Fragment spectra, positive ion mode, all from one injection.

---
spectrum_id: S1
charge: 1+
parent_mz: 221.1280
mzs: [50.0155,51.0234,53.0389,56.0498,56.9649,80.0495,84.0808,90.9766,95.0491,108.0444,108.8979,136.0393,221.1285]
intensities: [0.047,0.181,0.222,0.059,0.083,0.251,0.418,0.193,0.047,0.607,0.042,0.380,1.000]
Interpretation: Likely formula C12H16N2O2 ([M+H]+, ion C12H17N2O2+). RT 3.5 min.
Structure candidates for C12H16N2O2 [M+H]+, most likely first: 0.06 4-(piperidin-1-ylamino)benzoic acid, O=C(O)c1ccc(NN2CCCCC2)cc1; 0.05 1-[(2-nitrophenyl)methyl]piperidine, O=[N+]([O-])c1ccccc1CN1CCCCC1; 0.89 none of these
Peaks: 51.0234 C4H3+; 53.0389 C4H5+; 56.0498 C3H6N+; 80.0495 C5H6N+; 84.0808 C5H10N+; 95.0491 C6H7O+; 108.0444 C6H6NO+; 136.0393 C7H6NO2+ (loss of C5H11N); 221.1285 C12H17N2O2+ precursor

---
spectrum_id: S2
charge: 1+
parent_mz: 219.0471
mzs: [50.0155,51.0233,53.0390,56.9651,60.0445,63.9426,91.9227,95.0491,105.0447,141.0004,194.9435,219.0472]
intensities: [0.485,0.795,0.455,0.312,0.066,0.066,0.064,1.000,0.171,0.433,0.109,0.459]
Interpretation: The ion is C12H11O2S+. Likely class: Benzene and substituted derivatives. RT 3.7 min.
Peaks: 50.0155 C4H2+•; 51.0233 C4H3+; 53.0390 C4H5+; 95.0491 C6H7O+; 141.0004 C6H5O2S+ (loss of C6H6); 219.0472 C12H11O2S+ precursor

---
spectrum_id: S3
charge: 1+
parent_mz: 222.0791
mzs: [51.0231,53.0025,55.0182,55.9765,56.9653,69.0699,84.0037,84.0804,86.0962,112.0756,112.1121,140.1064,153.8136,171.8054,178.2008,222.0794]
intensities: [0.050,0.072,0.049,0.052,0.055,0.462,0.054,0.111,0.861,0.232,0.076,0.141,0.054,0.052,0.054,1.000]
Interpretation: Likely formula C8H15NO4S ([M+H]+, ion C8H16NO4S+). RT 3.8 min.
Structure candidates for C8H15NO4S [M+H]+, most likely first: 0.18 O=C(CCS(=O)(=O)O)N1CCCCC1 (in silico); 0.82 none of these
Peaks: 51.0231 C4H3+; 53.0025 C3HO+; 55.0182 C3H3O+; 69.0699 C5H9+; 84.0804 C5H10N+; 86.0962 C5H12N+; 112.0756 C6H10NO+; 112.1121 C7H14N+; 140.1064 C8H14NO+ (loss of H2O3S); 222.0794 C8H16NO4S+ precursor

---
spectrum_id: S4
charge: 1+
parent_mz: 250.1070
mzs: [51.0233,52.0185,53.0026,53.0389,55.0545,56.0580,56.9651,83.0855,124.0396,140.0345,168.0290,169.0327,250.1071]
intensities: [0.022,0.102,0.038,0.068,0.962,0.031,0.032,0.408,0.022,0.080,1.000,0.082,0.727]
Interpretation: Ion formula probably C13H16NO4+. RT 3.9 min.
Peaks: 52.0185 C3H2N+; 53.0389 C4H5+; 55.0545 C4H7+; 83.0855 C6H11+; 140.0345 C6H6NO3+; 168.0290 C7H6NO4+ (loss of C6H10); 250.1071 C13H16NO4+ precursor

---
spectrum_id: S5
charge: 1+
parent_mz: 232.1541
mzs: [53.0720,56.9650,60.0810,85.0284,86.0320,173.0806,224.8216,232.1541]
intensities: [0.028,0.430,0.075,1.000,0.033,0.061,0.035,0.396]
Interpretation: [M+H]+ of CAR 4:0, C11H21NO4 (rule-based lipid annotation). RT 4.0 min.
Peaks: 60.0810 C3H10N+; 85.0284 C4H5O2+; 173.0806 C8H13O4+ (loss of C3H9N); 232.1541 C11H22NO4+ precursor

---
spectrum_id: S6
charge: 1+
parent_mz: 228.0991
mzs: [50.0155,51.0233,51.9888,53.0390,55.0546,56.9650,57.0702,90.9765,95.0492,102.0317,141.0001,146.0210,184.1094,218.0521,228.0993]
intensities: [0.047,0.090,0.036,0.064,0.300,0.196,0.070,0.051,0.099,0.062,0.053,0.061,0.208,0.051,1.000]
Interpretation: The ion is C12H15NNaO2+. Another ion of the same compound would help confirm this. RT 4.2 min.
Peaks: 50.0155 C4H2+•; 51.0233 C4H3+; 53.0390 C4H5+; 55.0546 C4H7+; 57.0702 C4H9+; 95.0492 C6H7O+; 102.0317 C5H5NNa+; 146.0210 C6H5NNaO2+ (loss of C6H10); 184.1094 C11H15NNa+ (loss of CO2); 228.0993 C12H15NNaO2+ precursor

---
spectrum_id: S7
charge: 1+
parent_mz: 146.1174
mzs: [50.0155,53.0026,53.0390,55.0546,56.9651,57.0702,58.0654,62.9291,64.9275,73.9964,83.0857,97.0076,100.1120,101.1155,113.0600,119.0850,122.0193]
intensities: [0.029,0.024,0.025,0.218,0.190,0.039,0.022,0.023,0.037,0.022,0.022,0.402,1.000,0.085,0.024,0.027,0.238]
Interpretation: The ion is C7H16NO2+. Likely class: Carboxylic acids and derivatives. RT 4.2 min.
Peaks: 55.0546 C4H7+ (loss of C3H9NO2); 100.1120 C6H14N+ (loss of CH2O2)

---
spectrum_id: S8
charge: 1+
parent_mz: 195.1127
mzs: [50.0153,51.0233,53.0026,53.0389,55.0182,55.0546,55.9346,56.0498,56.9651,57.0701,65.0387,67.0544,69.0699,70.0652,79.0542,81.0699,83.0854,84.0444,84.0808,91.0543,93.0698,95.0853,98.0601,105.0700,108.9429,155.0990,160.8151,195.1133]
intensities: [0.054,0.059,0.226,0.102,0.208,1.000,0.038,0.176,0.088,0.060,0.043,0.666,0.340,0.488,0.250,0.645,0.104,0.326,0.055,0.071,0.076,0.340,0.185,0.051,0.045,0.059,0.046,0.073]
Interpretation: The ion is C10H15N2O2+. RT 4.3 min.
Structure candidates for C10H14N2O2 [M+H]+, most likely first: 0.07 1,8-diisocyanatooct-1-ene, O=C=NC=CCCCCCCN=C=O; 0.05 1,3-bis(isocyanatomethyl)cyclohexane, O=C=NCC1CCCC(CN=C=O)C1; 0.88 none of these
Peaks: 51.0233 C4H3+; 53.0026 C3HO+; 53.0389 C4H5+; 55.0182 C3H3O+; 55.0546 C4H7+; 56.0498 C3H6N+; 57.0701 C4H9+; 65.0387 C5H5+; 67.0544 C5H7+; 69.0699 C5H9+; 70.0652 C4H8N+; 79.0542 C6H7+; 81.0699 C6H9+; 83.0854 C6H11+; 84.0444 C4H6NO+; 84.0808 C5H10N+; 91.0543 C7H7+; 93.0698 C7H9+; 95.0853 C7H11+; 98.0601 C5H8NO+ (loss of C5H7NO); 105.0700 C8H9+ (loss of C2H6N2O2); 195.1133 C10H15N2O2+ precursor

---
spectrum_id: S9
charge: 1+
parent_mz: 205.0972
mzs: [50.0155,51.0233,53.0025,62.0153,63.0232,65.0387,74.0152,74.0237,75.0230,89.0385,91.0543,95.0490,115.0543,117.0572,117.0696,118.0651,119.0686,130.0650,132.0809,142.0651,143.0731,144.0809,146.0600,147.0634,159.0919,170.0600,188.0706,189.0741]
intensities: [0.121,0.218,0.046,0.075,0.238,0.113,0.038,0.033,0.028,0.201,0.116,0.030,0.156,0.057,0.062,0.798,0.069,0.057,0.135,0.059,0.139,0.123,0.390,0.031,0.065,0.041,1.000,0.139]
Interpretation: [M+H]+ of C11H12N2O2. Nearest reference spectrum Tryptophan, c1cccc2c(CC(N)C(=O)O)c[nH]c12; the fit is partial, so an isomer is as likely. Class: Organoheterocyclic compounds > Indoles and derivatives. RT 4.5 min.
Peaks: 74.0237 C2H4NO2+; 91.0543 C7H7+; 115.0543 C9H7+ (loss of C2H6N2O2); 117.0696 C9H9+ (loss of C2H4N2O2); 118.0651 C8H8N+ (loss of C3H5NO2); 130.0650 C9H8N+ (loss of C2H5NO2); 132.0809 C9H10N+ (loss of C2H3NO2); 142.0651 C10H8N+ (loss of CH5NO2); 143.0731 C10H9N+•; 144.0809 C10H10N+ (loss of CH3NO2); 146.0600 C9H8NO+ (loss of C2H5NO); 159.0919 C10H11N2+ (loss of CH2O2); 170.0600 C11H8NO+ (loss of H2O + NH3); 188.0706 C11H10NO2+ (loss of NH3)

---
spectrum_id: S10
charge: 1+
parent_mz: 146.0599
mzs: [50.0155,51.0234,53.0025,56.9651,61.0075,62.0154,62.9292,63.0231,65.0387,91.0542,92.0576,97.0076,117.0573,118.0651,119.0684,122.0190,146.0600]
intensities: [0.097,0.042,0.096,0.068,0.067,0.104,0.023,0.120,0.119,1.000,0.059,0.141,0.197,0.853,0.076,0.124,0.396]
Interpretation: The ion is C9H8NO+. Likely class: Indoles and derivatives. Possibly formed in the source. RT 4.5 min.
Peaks: 51.0234 C4H3+ (loss of C5H5NO); 53.0025 C3HO+ (loss of C6H7N); 63.0231 C5H3+ (loss of C4H5NO); 65.0387 C5H5+ (loss of C4H3NO); 91.0542 C7H7+ (loss of C2HNO); 117.0573 C8H7N+•; 118.0651 C8H8N+ (loss of CO); 146.0600 C9H8NO+ precursor

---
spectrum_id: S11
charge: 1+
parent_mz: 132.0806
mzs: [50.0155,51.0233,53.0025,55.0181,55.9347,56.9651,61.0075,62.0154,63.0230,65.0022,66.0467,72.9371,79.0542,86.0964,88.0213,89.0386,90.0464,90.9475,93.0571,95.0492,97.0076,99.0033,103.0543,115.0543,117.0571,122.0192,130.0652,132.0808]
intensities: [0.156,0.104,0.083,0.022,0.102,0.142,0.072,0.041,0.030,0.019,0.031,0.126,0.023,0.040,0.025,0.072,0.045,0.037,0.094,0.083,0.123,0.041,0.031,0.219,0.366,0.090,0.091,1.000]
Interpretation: The ion is C9H10N+. RT 4.5 min.
Peaks: 50.0155 C4H2+•; 51.0233 C4H3+ (loss of C5H7N); 63.0230 C5H3+ (loss of C4H7N); 79.0542 C6H7+ (loss of C3H3N); 89.0386 C7H5+ (loss of C2H5N); 90.0464 C7H6+•; 93.0571 C6H7N+•; 103.0543 C8H7+ (loss of CH3N); 115.0543 C9H7+ (loss of NH3); 117.0571 C8H7N+•; 132.0808 C9H10N+ precursor

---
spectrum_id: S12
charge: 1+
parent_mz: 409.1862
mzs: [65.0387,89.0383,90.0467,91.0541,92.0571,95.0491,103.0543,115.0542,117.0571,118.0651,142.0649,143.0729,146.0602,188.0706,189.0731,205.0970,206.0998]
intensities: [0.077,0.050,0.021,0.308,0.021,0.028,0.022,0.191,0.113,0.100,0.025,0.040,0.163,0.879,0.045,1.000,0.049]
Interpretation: The ion is C22H25N4O4+. Likely class: Indoles and derivatives. RT 4.5 min.
Peaks: 65.0387 C5H5+; 89.0383 C7H5+; 91.0541 C7H7+; 115.0542 C9H7+; 117.0571 C8H7N+•; 118.0651 C8H8N+; 146.0602 C9H8NO+; 188.0706 C11H10NO2+; 205.0970 C11H13N2O2+

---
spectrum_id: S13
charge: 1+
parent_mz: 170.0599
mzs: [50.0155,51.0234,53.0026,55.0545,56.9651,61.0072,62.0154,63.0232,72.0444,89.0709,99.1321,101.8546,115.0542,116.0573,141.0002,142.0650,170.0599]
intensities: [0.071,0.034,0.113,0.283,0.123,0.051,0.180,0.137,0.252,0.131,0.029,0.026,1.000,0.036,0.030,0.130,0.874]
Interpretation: The ion is C11H8NO+. RT 4.5 min.
Structure candidates for C11H9NO2 [M+H-H2O]+, most likely first: 0.07 3-amino-2-naphthoic acid, Nc1cc2ccccc2cc1C(=O)O; 0.03 Indoleacrylic acid, O=C(O)C=Cc1c[nH]c2ccccc12; 0.90 none of these
Peaks: 53.0026 C3HO+; 63.0232 C5H3+; 115.0542 C9H7+ (loss of C2HNO); 142.0650 C10H8N+ (loss of CO); 170.0599 C11H8NO+ precursor

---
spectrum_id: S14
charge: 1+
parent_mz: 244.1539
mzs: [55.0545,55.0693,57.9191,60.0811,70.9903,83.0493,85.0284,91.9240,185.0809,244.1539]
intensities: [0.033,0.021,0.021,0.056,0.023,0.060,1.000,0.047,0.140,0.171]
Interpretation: Lipid CAR 5:1 (C12H22NO4, [M]+), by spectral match. RT 4.9 min.
Peaks: 55.0545 C4H7+; 60.0811 C3H10N+; 83.0493 C5H7O+; 85.0284 C4H5O2+; 185.0809 C9H13O4+ (loss of C3H9N); 244.1539 C12H22NO4+ precursor

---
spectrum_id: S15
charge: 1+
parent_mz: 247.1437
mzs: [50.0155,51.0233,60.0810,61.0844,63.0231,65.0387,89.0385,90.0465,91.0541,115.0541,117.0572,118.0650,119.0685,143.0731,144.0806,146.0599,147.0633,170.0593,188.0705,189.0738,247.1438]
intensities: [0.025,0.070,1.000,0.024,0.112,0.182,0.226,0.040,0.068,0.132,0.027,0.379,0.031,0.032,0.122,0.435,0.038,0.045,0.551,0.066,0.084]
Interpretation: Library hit: Hypaphorine; C14H19N2O2; [M]+; C[N+](C)(C)C(Cc1c[nH]c2ccccc12)C(=O)O. (Organic acids and derivatives / Carboxylic acids and derivatives). RT 4.9 min.
Peaks: 60.0810 C3H10N+ protonated trimethylamine; 63.0231 C5H3+; 65.0387 C5H5+; 89.0385 C7H5+; 91.0541 C7H7+; 115.0541 C9H7+; 118.0650 C8H8N+; 144.0806 C10H10N+; 146.0599 C9H8NO+; 170.0593 C11H8NO+ (loss of C3H11NO); 188.0705 C11H10NO2+ (loss of C3H9N); 247.1438 C14H19N2O2+ precursor

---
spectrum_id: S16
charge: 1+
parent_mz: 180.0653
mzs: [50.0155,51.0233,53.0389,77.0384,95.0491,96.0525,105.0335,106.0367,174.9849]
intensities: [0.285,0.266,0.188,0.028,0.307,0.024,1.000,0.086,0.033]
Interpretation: The ion is C9H10NO3+. Likely class: Benzene and substituted derivatives. RT 5.1 min.
Peaks: 50.0155 C4H2+•; 51.0233 C4H3+; 53.0389 C4H5+; 95.0491 C6H7O+ (loss of C3H3NO2); 105.0335 C7H5O+ (loss of C2H5NO2)

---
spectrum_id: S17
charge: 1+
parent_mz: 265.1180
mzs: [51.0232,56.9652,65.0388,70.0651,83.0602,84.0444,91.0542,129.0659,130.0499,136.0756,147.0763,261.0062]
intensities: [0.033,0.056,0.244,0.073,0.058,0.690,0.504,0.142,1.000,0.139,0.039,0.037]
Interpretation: Putatively Phenylacetylglutamine (C13H16N2O4, [M+H]+): O=C(Cc1ccccc1)NC(CCC(N)=O)C(=O)O. Class: Organic acids and derivatives / Carboxylic acids and derivatives. RT 5.2 min.
Peaks: 83.0602 C4H7N2+; 84.0444 C4H6NO+; 91.0542 C7H7+ benzyl/tropylium; 129.0659 C5H9N2O2+; 130.0499 C5H8NO3+; 136.0756 C8H10NO+; 147.0763 C5H11N2O3+

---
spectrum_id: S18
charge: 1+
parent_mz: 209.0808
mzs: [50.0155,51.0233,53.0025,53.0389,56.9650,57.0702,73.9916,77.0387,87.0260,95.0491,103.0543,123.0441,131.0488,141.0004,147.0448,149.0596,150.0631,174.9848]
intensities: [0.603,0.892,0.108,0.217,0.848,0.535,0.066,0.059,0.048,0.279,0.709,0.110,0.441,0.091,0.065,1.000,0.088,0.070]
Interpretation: Likely formula C11H12O4 ([M+H]+, ion C11H13O4+). RT 5.2 min.
Structure candidates for C11H12O4 [M+H]+, most likely first: 0.37 3-(3,4-dihydroxyphenyl)prop-2-enyl acetate, CC(=O)OCC=Cc1ccc(O)c(O)c1; 0.63 none of these
Peaks: 50.0155 C4H2+•; 51.0233 C4H3+; 53.0025 C3HO+; 53.0389 C4H5+; 57.0702 C4H9+; 77.0387 C6H5+; 95.0491 C6H7O+; 103.0543 C8H7+; 123.0441 C7H7O2+ (loss of C4H6O2); 131.0488 C9H7O+ (loss of C2H6O3); 147.0448 C9H7O2+ (loss of C2H6O2); 149.0596 C9H9O2+ (loss of C2H4O2)

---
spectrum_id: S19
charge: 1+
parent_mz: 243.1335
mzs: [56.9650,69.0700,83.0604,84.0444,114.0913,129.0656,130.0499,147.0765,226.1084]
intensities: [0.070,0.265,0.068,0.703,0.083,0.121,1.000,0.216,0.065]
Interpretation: Likely formula C11H18N2O4 ([M+H]+, ion C11H19N2O4+). Likely class: Carboxylic acids and derivatives. RT 5.3 min.
Peaks: 69.0700 C5H9+; 83.0604 C4H7N2+; 84.0444 C4H6NO+; 114.0913 C6H12NO+; 129.0656 C5H9N2O2+; 130.0499 C5H8NO3+; 147.0765 C5H11N2O3+ (loss of C6H8O)

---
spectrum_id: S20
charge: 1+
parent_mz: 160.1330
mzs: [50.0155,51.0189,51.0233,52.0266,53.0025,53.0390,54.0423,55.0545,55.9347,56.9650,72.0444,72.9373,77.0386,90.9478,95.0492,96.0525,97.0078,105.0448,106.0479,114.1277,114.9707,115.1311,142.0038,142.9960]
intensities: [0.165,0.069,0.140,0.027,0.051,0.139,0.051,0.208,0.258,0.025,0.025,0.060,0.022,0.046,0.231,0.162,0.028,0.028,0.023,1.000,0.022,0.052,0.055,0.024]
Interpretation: The ion is C8H18NO2+. Likely class: Carboxylic acids and derivatives. RT 5.6 min.
Peaks: 50.0155 C4H2+•; 51.0233 C4H3+; 53.0025 C3HO+; 53.0390 C4H5+; 55.0545 C4H7+; 114.1277 C7H16N+ (loss of CH2O2)

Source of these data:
Source: Homo sapiens
Acquired on: Q Exactive
Study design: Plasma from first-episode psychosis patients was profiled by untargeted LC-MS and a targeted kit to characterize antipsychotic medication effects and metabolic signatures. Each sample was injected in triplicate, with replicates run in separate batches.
Material: plasma
Clinical group: first episode psychosis
Title: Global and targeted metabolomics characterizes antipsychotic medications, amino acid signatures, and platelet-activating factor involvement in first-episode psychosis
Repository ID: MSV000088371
